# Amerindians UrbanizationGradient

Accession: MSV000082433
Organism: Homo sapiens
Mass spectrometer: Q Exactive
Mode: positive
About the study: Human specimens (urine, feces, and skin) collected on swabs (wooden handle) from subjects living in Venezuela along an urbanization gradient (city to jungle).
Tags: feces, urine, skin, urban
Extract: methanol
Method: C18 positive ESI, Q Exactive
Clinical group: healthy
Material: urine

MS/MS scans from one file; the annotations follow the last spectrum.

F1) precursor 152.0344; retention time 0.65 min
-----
(95.0129 : 999) "C5H3O2+ loss of C2H3NO"
(96.0445 : 160) "C5H6NO+ loss of C2O2"
(110.0602 : 238)
(124.0395 : 271) "C6H6NO2+ loss of CO"
(125.0710 : 58)
(134.0965 : 82)
-----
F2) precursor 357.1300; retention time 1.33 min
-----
(85.0285 : 86) "C4H5O2+"
(132.0445 : 190) "C8H6NO+"
(134.0603 : 55) "C8H8NO+"
(135.0915 : 71) "C8H11N2+"
(141.0185 : 112) "C6H5O4+"
(163.0867 : 271) "C9H11N2O+ loss of C6H10O7"
(164.0709 : 999) "C9H10NO2+ loss of C6H11NO6"
(176.0708 : 102) "C10H10NO2+ loss of C5H11NO6"
(179.0338 : 49) "C9H7O4+ loss of C6H14N2O4"
(180.0378 : 57)
(181.0973 : 377) "C9H13N2O2+ loss of C6H8O6"
(182.0275 : 60)
(183.1130 : 76) "C9H15N2O2+ loss of C6H6O6"
(188.0704 : 84) "C11H10NO2+ loss of C4H11NO6"
(196.0609 : 52) "C9H10NO4+ loss of C6H11NO4"
(206.0814 : 47) "C11H12NO3+ loss of C4H9NO5"
(229.0733 : 129) "C13H11NO3+•"
(230.0808 : 54) "C13H12NO3+ loss of C2H9NO5"
(304.0826 : 61) "C15H14NO6+ loss of 2 H2O + NH3"
(322.0905 : 56)
(340.1031 : 56) "C15H18NO8+ loss of NH3"
-----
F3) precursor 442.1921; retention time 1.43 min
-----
(69.0340 : 45) "C4H5O+"
(69.0704 : 128) "C5H9+"
(85.0286 : 726) "C4H5O2+"
(91.0391 : 60) "C3H7O3+"
(97.0286 : 188) "C5H5O2+"
(127.0391 : 369) "C6H7O3+"
(141.0183 : 999) "C6H5O4+"
(145.0497 : 857) "C6H9O4+"
(159.0290 : 168) "C6H7O5+"
(163.0603 : 267) "C6H11O5+"
(321.0817 : 111)
-----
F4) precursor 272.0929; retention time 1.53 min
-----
(69.0704 : 12) "C5H9+"
(81.0703 : 18) "C6H9+ loss of C4H10NNaO4S"
(83.0856 : 11) "C6H11+ loss of C4H8NNaO4S"
(95.0855 : 21) "C7H11+ loss of C3H8NNaO4S"
(105.0336 : 175) "C7H5O+ loss of C3H14NNaO3S"
(109.1012 : 20) "C8H13+ loss of C2H6NNaO4S"
(151.0752 : 20) "C9H11O2+ loss of CH8NNaO2S"
(152.0318 : 76) "C5H7NNaO3+ loss of C5H12OS"
(184.0751 : 16)
(186.0197 : 265) "C5H9NNaO3S+ loss of C5H10O"
(186.0915 : 35)
(208.0064 : 35)
(209.0963 : 97)
(209.9851 : 19)
(230.0823 : 27) "C8H17NNaO3S+ loss of C2H2O"
(231.0223 : 11)
(255.1019 : 79)
(272.0926 : 999) "C10H19NNaO4S+ (precursor)"
-----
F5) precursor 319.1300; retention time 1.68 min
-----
(85.0286 : 290) "C4H5O2+"
(86.0966 : 201) "C5H12N+"
(99.0554 : 153) "C4H7N2O+"
(102.0551 : 205) "C4H8NO2+"
(105.0335 : 125) "C7H5O+"
(120.0810 : 398) "C8H10N+ loss of C8H9NO5"
(127.0502 : 441) "C5H7N2O2+ loss of C11H12O3"
(132.1018 : 114) "C6H14NO2+ loss of C10H5NO3"
(143.0703 : 164) "C7H11O3+ loss of C9H8N2O2"
(146.0602 : 135) "C9H8NO+ loss of C7H11NO4"
(158.0602 : 233) "C10H8NO+ loss of C6H11NO4"
(159.0771 : 137) "C6H11N2O3+ loss of C10H8O2"
(184.0757 : 125) "C12H10NO+ loss of C4H9NO4"
(196.0759 : 511) "C13H10NO+ loss of C3H9NO4"
(210.0916 : 300) "C14H12NO+ loss of C2H7NO4"
(220.0762 : 418) "C15H10NO+ loss of CH9NO4"
(222.0918 : 519) "C15H12NO+ loss of CH7NO4"
(238.0865 : 999) "C15H12NO2+ loss of CH7NO3"
(240.1025 : 149) "C15H14NO2+ loss of CH5NO3"
(256.0962 : 195) "C15H14NO3+ loss of CH5NO2"
(258.1124 : 762) "C15H16NO3+ loss of CH3NO2"
(259.1074 : 331) "C14H15N2O3+ loss of C2H4O2"
(266.0808 : 352) "C16H12NO3+ loss of 2 H2O + NH3"
(274.1186 : 369)
(284.0915 : 280) "C16H14NO4+ loss of H2O + NH3"
(301.1176 : 249) "C16H17N2O4+ loss of H2O"
(302.0995 : 148)
(319.1310 : 240) "C16H19N2O5+ (precursor)"
-----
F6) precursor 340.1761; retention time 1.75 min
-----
(60.0813 : 67) "C3H10N+"
(76.0760 : 58) "C3H10NO+"
(85.0286 : 999) "C4H5O2+"
(129.0912 : 82) "C7H13O2+"
(179.0703 : 135) "C10H11O3+ loss of C7H15NO3"
(197.0808 : 56) "C10H13O4+ loss of C7H13NO2"
(281.1019 : 237) "C14H17O6+ loss of C3H9N"
(340.1761 : 459) "C17H26NO6+ (precursor)"
-----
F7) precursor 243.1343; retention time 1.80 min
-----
(69.0703 : 173) "C5H9+ loss of C6H10N2O4"
(83.0606 : 48) "C4H7N2+ loss of C7H12O4"
(84.0446 : 921) "C4H6NO+ loss of C7H13NO3"
(86.0966 : 999) "C5H12N+ loss of C6H7NO4"
(97.0649 : 53) "C6H9O+ loss of C5H10N2O3"
(101.0710 : 46) "C4H9N2O+ loss of C7H10O3"
(102.0914 : 152)
(114.0915 : 116) "C6H12NO+ loss of C5H7NO3"
(123.1168 : 52)
(129.0659 : 531) "C5H9N2O2+ loss of C6H10O2"
(130.0500 : 802) "C5H8NO3+ loss of C6H11NO"
(132.1020 : 496) "C6H14NO2+ loss of C5H5NO2"
(147.0765 : 131) "C5H11N2O3+ loss of C6H8O"
(169.1336 : 44)
(197.1286 : 896) "C10H17N2O2+ loss of CH2O2"
(198.1323 : 47)
(243.1354 : 111) "C11H19N2O4+ (precursor)"
-----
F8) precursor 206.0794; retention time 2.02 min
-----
(56.9653 : 94)
(75.0266 : 73)
(81.0702 : 84) "C6H9+ loss of C3H4NNaO3"
(86.0967 : 73) "C5H12N+ loss of C4HNaO3"
(91.0546 : 108) "C7H7+ loss of C2H6NNaO3"
(95.0856 : 306) "C7H11+ loss of C2H2NNaO3"
(103.0542 : 86) "C8H7+ loss of CH6NNaO3"
(105.0701 : 73) "C8H9+ loss of CH4NNaO3"
(107.0858 : 76) "C8H11+ loss of CH2NNaO3"
(109.1015 : 102) "C8H13+ loss of CNNaO3"
(119.0854 : 111) "C9H11+ loss of H2NNaO3"
(123.0808 : 178) "C8H11O+ loss of CH2NNaO2"
(129.0541 : 95) "C6H9O3+ loss of C3H4NNa"
(131.0493 : 934) "C9H7O+ loss of H6NNaO2"
(145.0287 : 98)
(146.0600 : 151) "C9H8NO+ loss of H5NaO2"
(147.0444 : 73) "C9H7O2+ loss of H6NNaO"
(147.0808 : 138)
(149.0963 : 128)
(150.0078 : 110)
(159.0442 : 334)
(160.0481 : 91)
(160.0626 : 113)
(160.0760 : 101)
(161.0963 : 68)
(177.0549 : 157)
(188.0708 : 190)
(206.0793 : 999) "C9H13NNaO3+ (precursor)"
-----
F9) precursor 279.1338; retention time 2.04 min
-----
(60.0449 : 63) "C2H6NO+"
(67.0546 : 58) "C5H7+"
(74.0240 : 67) "C2H4NO2+"
(82.0654 : 391) "C5H8N+ loss of C9H11NO4"
(84.0810 : 212) "C5H10N+ loss of C9H9NO4"
(94.0652 : 180) "C6H8N+ loss of C8H11NO4"
(110.0601 : 59) "C6H8NO+ loss of C8H11NO3"
(120.0810 : 253) "C8H10N+ loss of C6H9NO4"
(122.0602 : 478) "C7H8NO+ loss of C7H11NO3"
(128.0707 : 223) "C6H10NO2+ loss of C8H9NO2"
(134.0965 : 302) "C9H12N+ loss of C5H7NO4"
(146.0965 : 321) "C10H12N+ loss of C4H7NO4"
(148.0760 : 116) "C9H10NO+ loss of C5H9NO3"
(148.1122 : 803) "C10H14N+ loss of C4H5NO4"
(158.0967 : 132) "C11H12N+ loss of C3H7NO4"
(161.1076 : 61) "C10H13N2+ loss of C4H6O4"
(162.0915 : 58) "C10H12NO+ loss of C4H7NO3"
(163.1232 : 141) "C10H15N2+ loss of C4H4O4"
(174.0915 : 117) "C11H12NO+ loss of C3H7NO3"
(175.1232 : 999) "C11H15N2+ loss of C3H4O4"
(176.1075 : 64) "C11H14NO+ loss of C3H5NO3"
(191.1181 : 235) "C11H15N2O+ loss of C3H4O3"
(192.1020 : 237) "C11H14NO2+ loss of C3H5NO2"
(209.1287 : 78) "C11H17N2O2+ loss of C3H2O2"
(219.1132 : 181) "C12H15N2O2+ loss of C2H4O2"
(237.1237 : 230) "C12H17N2O3+ loss of C2H2O"
(251.1389 : 79) "C13H19N2O3+ loss of CO"
(279.1326 : 103) "C14H19N2O4+ (precursor)"
-----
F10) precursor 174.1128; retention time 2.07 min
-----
(81.0701 : 104)
(86.0966 : 999) "C5H12N+ loss of C3H4O3"
(109.0649 : 102)
(128.1071 : 213) "C7H14NO+ loss of CH2O2"
(132.1020 : 265) "C6H14NO2+ loss of C2H2O"
(146.0601 : 192)
(150.0067 : 97)
(168.0181 : 42)
-----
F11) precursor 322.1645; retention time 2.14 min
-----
(96.0445 : 999) "C5H6NO+"
(120.0809 : 265) "C8H10N+"
(137.0965 : 43) "C9H13O+ loss of C8H11NO4"
(140.0342 : 76) "C6H6NO3+ loss of C11H18O2"
(166.0865 : 142) "C9H12NO2+ loss of C8H12O3"
(214.0528 : 71)
(237.0685 : 129)
(322.1644 : 728) "C17H24NO5+ (precursor)"
-----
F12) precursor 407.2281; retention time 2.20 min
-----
(81.0701 : 140) "C6H9+"
(83.0857 : 47) "C6H11+"
(85.0650 : 87) "C5H9O+"
(93.0701 : 60) "C7H9+"
(95.0856 : 266) "C7H11+"
(97.1013 : 56) "C7H13+"
(99.0806 : 56) "C6H11O+"
(107.0856 : 168) "C8H11+"
(109.1013 : 118) "C8H13+"
(121.1013 : 267) "C9H13+"
(123.1169 : 52) "C9H15+"
(135.1168 : 77) "C10H15+"
(137.1325 : 49) "C10H17+"
(141.0183 : 75) "C6H5O4+"
(149.1326 : 42) "C11H17+"
(165.1640 : 40) "C12H21+"
(177.1639 : 999) "C13H21+"
(178.1674 : 61)
(183.1745 : 65) "C12H23O+"
(195.1745 : 524) "C13H23O+"
(213.1119 : 51)
(213.1854 : 104) "C13H25O2+ loss of C6H10O7"
(231.1956 : 221) "C13H27O3+ loss of C6H8O6"
-----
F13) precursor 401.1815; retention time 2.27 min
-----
(83.0494 : 117) "C5H7O+"
(85.0285 : 94) "C4H5O2+"
(95.0856 : 74) "C7H11+"
(105.0698 : 124) "C8H9+"
(107.0489 : 58) "C7H7O+"
(107.0854 : 99) "C8H11+"
(113.0233 : 49) "C5H5O3+"
(118.0861 : 50)
(119.0855 : 115) "C9H11+"
(121.1012 : 107) "C9H13+"
(123.0805 : 134) "C8H11O+"
(137.0600 : 69) "C8H9O2+"
(137.0963 : 136) "C9H13O+"
(141.0182 : 143) "C6H5O4+"
(145.1014 : 53) "C11H13+"
(147.0802 : 54) "C10H11O+"
(147.1169 : 281) "C11H15+"
(149.0963 : 999) "C10H13O+"
(151.0754 : 134) "C9H11O2+"
(161.1328 : 153) "C12H17+"
(163.1116 : 53) "C11H15O+"
(165.0910 : 100) "C10H13O2+"
(165.1279 : 74) "C11H17O+"
(171.1172 : 107) "C13H15+"
(189.1275 : 550) "C13H17O+"
(207.1382 : 814) "C13H19O2+ loss of C6H10O7"
(225.1135 : 215) "C12H17O4+ loss of C7H12O5"
(225.1484 : 512) "C13H21O3+ loss of C6H8O6"
-----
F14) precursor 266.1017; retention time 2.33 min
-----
(84.0445 : 95) "C4H6NO+ loss of C9H10O4"
(91.0543 : 96) "C7H7+ loss of C6H9NO5"
(101.0234 : 168) "C4H5O3+ loss of C9H11NO2"
(120.0809 : 981) "C8H10N+ loss of C5H6O5"
(121.0844 : 44)
(129.0657 : 46)
(130.0500 : 415) "C5H8NO3+ loss of C8H8O2"
(136.0757 : 52) "C8H10NO+ loss of C5H6O4"
(163.0755 : 81) "C10H11O2+ loss of C3H5NO3"
(166.0865 : 190) "C9H12NO2+ loss of C4H4O3"
(191.0704 : 999) "C11H11O3+ loss of C2H5NO2"
(192.0737 : 51)
(202.0863 : 307) "C12H12NO2+ loss of CH2O2 + H2O"
(220.0972 : 87) "C12H14NO3+ loss of CH2O2"
(223.9706 : 95)
(248.0919 : 61) "C13H14NO4+ loss of H2O"
-----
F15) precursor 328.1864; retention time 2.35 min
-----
(57.0340 : 43) "C3H5O+"
(60.0813 : 96) "C3H10N+"
(72.0811 : 43) "C4H10N+"
(79.0545 : 48) "C6H7+"
(85.0286 : 412) "C4H5O2+"
(86.0966 : 78) "C5H12N+"
(93.0700 : 46) "C7H9+"
(107.0856 : 304) "C8H11+"
(115.0504 : 166) "C4H7N2O2+"
(121.1013 : 93) "C9H13+"
(133.0650 : 42) "C9H9O+ loss of C6H17N3O4"
(137.0598 : 97) "C8H9O2+ loss of C7H17N3O3"
(141.1023 : 999) "C7H13N2O+ loss of C8H13NO4"
(149.0963 : 172) "C10H13O+ loss of C5H13N3O4"
(155.1180 : 294) "C8H15N2O+ loss of C7H11NO4"
(163.0755 : 62) "C10H11O2+ loss of C5H15N3O3"
(167.1069 : 102) "C10H15O2+ loss of C5H11N3O3"
(169.0973 : 658) "C8H13N2O2+ loss of C7H13NO3"
(183.1130 : 589) "C9H15N2O2+ loss of C6H11NO3"
(197.0925 : 118) "C9H13N2O3+ loss of C6H13NO2"
(211.1083 : 57) "C10H15N2O3+ loss of C5H11NO2"
(282.1810 : 262) "C14H24N3O3+ loss of CH2O2"
-----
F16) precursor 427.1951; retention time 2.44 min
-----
(199.0218 : 68) "C6H8NaO6+"
(233.1536 : 55) "C15H21O2+ loss of C4H11NaO7"
(251.1259 : 146) "C12H20NaO4+ loss of C7H12O5"
(251.1618 : 999) "C13H24NaO3+ loss of C6H8O6"
(252.1638 : 63)
(427.1915 : 199) "C19H32NaO9+ (precursor)"
-----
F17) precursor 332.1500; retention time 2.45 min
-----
(85.0285 : 93) "C4H5O2+"
(91.0543 : 129) "C7H7+"
(93.0701 : 62) "C7H9+"
(105.0700 : 139) "C8H9+"
(107.0856 : 61) "C8H11+"
(119.0856 : 119) "C9H11+"
(122.0271 : 81)
(125.0599 : 53) "C7H9O2+"
(131.0856 : 82) "C10H11+"
(133.1012 : 999) "C10H13+ loss of C8H9NO5"
(134.1046 : 44)
(137.0597 : 91) "C8H9O2+ loss of C10H13NO3"
(139.0753 : 68) "C8H11O2+ loss of C10H11NO3"
(147.1169 : 326) "C11H15+ loss of C7H7NO5"
(151.0755 : 123) "C9H11O2+ loss of C9H11NO3"
(151.1119 : 122) "C10H15O+ loss of C8H7NO4"
(156.1019 : 114) "C8H14NO2+ loss of C10H8O3"
(175.1118 : 169) "C12H15O+ loss of C6H7NO4"
(193.1225 : 465) "C12H17O2+ loss of C6H5NO3"
(211.1332 : 107) "C12H19O3+ loss of C6H3NO2"
(315.1244 : 45) "C18H19O5+ loss of NH3"
(332.1530 : 112) "C18H22NO5+ (precursor)"
-----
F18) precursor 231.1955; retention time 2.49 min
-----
(57.0704 : 67) "C4H9+ loss of C9H18O3"
(67.0547 : 66) "C5H7+ loss of C8H20O3"
(69.0703 : 140) "C5H9+ loss of C8H18O3"
(79.0545 : 121) "C6H7+ loss of C7H20O3"
(81.0701 : 271) "C6H9+ loss of C7H18O3"
(83.0857 : 124) "C6H11+ loss of C7H16O3"
(85.0649 : 143) "C5H9O+ loss of C8H18O2"
(93.0700 : 214) "C7H9+ loss of C6H18O3"
(95.0856 : 517) "C7H11+ loss of C6H16O3"
(97.0651 : 83) "C6H9O+ loss of C7H18O2"
(97.1013 : 92) "C7H13+ loss of C6H14O3"
(99.0804 : 77) "C6H11O+ loss of C7H16O2"
(105.0699 : 72) "C8H9+ loss of C5H18O3"
(107.0857 : 514) "C8H11+ loss of C5H16O3"
(109.1014 : 282) "C8H13+ loss of C5H14O3"
(111.0805 : 67) "C7H11O+ loss of C6H16O2"
(121.1013 : 481) "C9H13+ loss of C4H14O3"
(123.1168 : 73) "C9H15+ loss of C4H12O3"
(126.0913 : 106)
(135.1168 : 271) "C10H15+ loss of C3H12O3"
(137.1323 : 91) "C10H17+ loss of C3H10O3"
(149.0961 : 104)
(149.1328 : 119) "C11H17+ loss of C2H10O3"
(153.0548 : 70)
(177.1639 : 999) "C13H21+ loss of 3 H2O"
(185.1292 : 108)
(186.0916 : 66)
(195.1744 : 318) "C13H23O+ loss of 2 H2O"
-----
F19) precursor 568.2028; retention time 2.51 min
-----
(137.0599 : 160) "C8H9O2+"
(141.0183 : 52) "C6H5O4+"
(161.0599 : 53) "C10H9O2+"
(203.0703 : 86) "C12H11O3+"
(253.0858 : 92) "C16H13O3+"
(277.0857 : 45) "C18H13O3+"
(285.1121 : 700) "C17H17O4+"
(295.0964 : 46) "C18H15O4+"
(297.1118 : 42) "C18H17O4+"
(309.1108 : 91) "C19H17O4+"
(327.1228 : 999) "C19H19O5+"
(328.1261 : 74)
(345.1338 : 601) "C19H21O6+"
-----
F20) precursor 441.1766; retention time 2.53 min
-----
(83.0494 : 60) "C5H7O+"
(85.0286 : 50) "C4H5O2+"
(102.0911 : 89)
(109.0286 : 56) "C6H5O2+"
(121.0647 : 57) "C8H9O+"
(135.0805 : 149) "C9H11O+"
(137.0598 : 63) "C8H9O2+"
(149.0966 : 92) "C10H13O+"
(151.0756 : 331) "C9H11O2+"
(159.1171 : 94) "C12H15+"
(163.0760 : 140) "C10H11O2+"
(173.0961 : 100) "C12H13O+"
(173.1324 : 171) "C13H17+"
(187.1119 : 485) "C13H15O+"
(191.0700 : 91) "C11H11O3+"
(201.1275 : 448) "C14H17O+"
(205.1228 : 188) "C13H17O2+"
(211.1117 : 80) "C15H15O+"
(219.1380 : 128) "C14H19O2+"
(229.1226 : 649) "C15H17O2+"
(229.1432 : 48) "C12H21O4+"
(247.1329 : 999) "C15H19O3+ loss of C6H10O7"
(265.1413 : 100)
-----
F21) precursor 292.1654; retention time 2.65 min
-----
(81.0703 : 75) "C6H9+"
(95.0853 : 47) "C7H11+ loss of C8H11N3O3"
(120.0809 : 209) "C8H10N+ loss of C7H12N2O3"
(123.1169 : 70) "C9H15+ loss of C6H7N3O3"
(130.0653 : 999) "C9H8N+ loss of C6H14N2O3"
(131.0681 : 51)
(147.1171 : 100) "C11H15+ loss of C4H7N3O3"
(165.1268 : 41) "C11H17O+ loss of C4H5N3O2"
(166.0865 : 71) "C9H12NO2+ loss of C6H10N2O"
(172.0759 : 364) "C11H10NO+ loss of C4H12N2O2"
(188.1065 : 42) "C12H14NO+ loss of C3H8N2O2"
(202.1066 : 43)
(229.1435 : 102)
(246.1115 : 43) "C14H16NO3+ loss of CH6N2"
(247.1080 : 296) "C13H15N2O3+ loss of C2H7N"
(274.2362 : 43)
(275.1287 : 48)
-----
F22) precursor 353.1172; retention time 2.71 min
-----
(80.0497 : 59) "C5H6N+"
(85.0286 : 128) "C4H5O2+"
(97.0108 : 48) "C5H5S+"
(114.0373 : 96) "C5H8NS+"
(120.0809 : 230) "C8H10N+"
(133.1013 : 42) "C10H13+"
(142.0323 : 999) "C6H8NOS+"
(160.0428 : 222) "C6H10NO2S+ loss of C10H11NO3"
(166.0865 : 149) "C9H12NO2+ loss of C7H9NO3S"
(170.0272 : 357) "C7H8NO2S+ loss of C9H13NO3"
(170.0596 : 61) "C11H8NO+ loss of C5H13NO4S"
(206.0638 : 78) "C11H12NOS+ loss of C5H9NO4"
(289.1003 : 242) "C15H17N2O2S+ loss of CH2O2 + H2O"
(353.1175 : 113) "C16H21N2O5S+ (precursor)"
-----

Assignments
F1 (152.0344): Composition C7H6NO3+; not identified further. This ion alone may not settle the call. Estimated probability 0.98.
F2 (357.1300): Ion C15H21N2O8+, likely [M+NH4]+ of C15H17NO8; structure open.
Candidates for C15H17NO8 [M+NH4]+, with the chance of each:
6-Hydroxy-5-methoxyindole glucuronide, COc1cc2cc[nH]c2cc1OC1OC(C(=O)O)C(O)C(O)C1O, p=10%
5-Hydroxy-6-methoxyindole glucuronide, COc1cc2[nH]ccc2cc1OC1OC(C(=O)O)C(O)C(O)C1O, p=4%
none of these, p=86%
F3 (442.1921): Ion C17H32NO12+, likely [M+NH4]+ of C17H28O12; structure open. Estimated probability 1.00.
F4 (272.0929): Ion C10H19NNaO4S+, likely [M+Na]+ of C10H19NO4S; structure open. Likely class: Carboxylic acids and derivatives.
F5 (319.1300): Composition C16H19N2O5+; not identified further. Estimated probability 0.98.
F6 (340.1761): Composition C17H26NO6+; not identified further. Likely class: Fatty Acyls.
F7 (243.1343): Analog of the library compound (CCCCCC(=O)NC(CCC(N)=O)C(=O)O); mass difference -2.0157, -H2. Likely C11H18N2O4, observed as [M+H]+. Treat the relationship as a lead only.
F8 (206.0794): Composition C9H13NNaO3+; not identified further. Likely class: Carboxylic acids and derivatives. This ion alone may not settle the call. Estimated probability 0.96.
F9 (279.1338): Ion formula probably C14H19N2O4+. Estimated probability 0.52.
F10 (174.1128): Formula C8H15NO3, ion [M+H]+. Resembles N-acetyl-l-leucine (CC(=O)NC(CC(C)C)C(=O)O) but not peak for peak; possibly an isomer.
F11 (322.1645): Composition C17H24NO5+; not identified further.
F12 (407.2281): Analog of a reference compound (CC(O)CCC1C(COC2OC(CO)C(O)C(O)C2O)CC(O)CC1(C)C); mass difference +13.9793, +O -H2. So [M+H]+ of C19H34O9. Reads as CH2 oxidized to a carbonyl. The formula is firmer than the structure.
F13 (401.1815): Ion C19H29O9+, likely [M+H]+ of C19H28O9; structure open.
F14 (266.1017): Ion C13H16NO5+, likely [M+H]+ of C13H15NO5; structure open. Likely class: Carboxylic acids and derivatives. Estimated probability 0.96.
Candidates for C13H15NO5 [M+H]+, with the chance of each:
N-succinyl-phenylalanine, O=C(O)CCC(=O)NC(Cc1ccccc1)C(=O)O, p=47%
none of these, p=53%
F15 (328.1864): Ion C15H26N3O5+; neutral C15H25N3O5, RDBE 5; structure open.
F16 (427.1951): Ion C19H32NaO9+, likely [M+Na]+ of C19H32O9; structure open. Estimated probability 0.95.
F17 (332.1500): C18H22NO5+ fits the precursor and fragments; [M+H]+ of C18H21NO5. Structure not assigned.
F18 (231.1955): Ion C13H27O3+, likely [M+H]+ of C13H26O3; structure open. Estimated probability 0.96.
F19 (568.2028): Ion C26H34NO13+, likely [M+NH4]+ of C26H30O13; structure open. Estimated probability 0.98.
F20 (441.1766): Ion C21H29O10+, likely [M+H]+ of C21H28O10; structure open.
F21 (292.1654): Composition C15H22N3O3+; not identified further.
Candidates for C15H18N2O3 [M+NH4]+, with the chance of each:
4-[3-(1H-indol-3-yl)propanoylamino]butanoic acid, O=C(O)CCCNC(=O)CCc1c[nH]c2ccccc12 (in silico), p=10%
ethyl 2-[3-(1H-indol-3-yl)propanoylamino]acetate, CCOC(=O)CNC(=O)CCc1c[nH]c2ccccc12, p=3%
none of these, p=87%
F22 (353.1172): Composition C16H21N2O5S+; not identified further. Estimated probability 0.95.
Candidates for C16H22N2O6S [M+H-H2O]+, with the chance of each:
O=C(O)CCC(O)NC(CS)C(=O)NC(Cc1ccccc1)C(=O)O (in silico), p=13%
none of these, p=87%
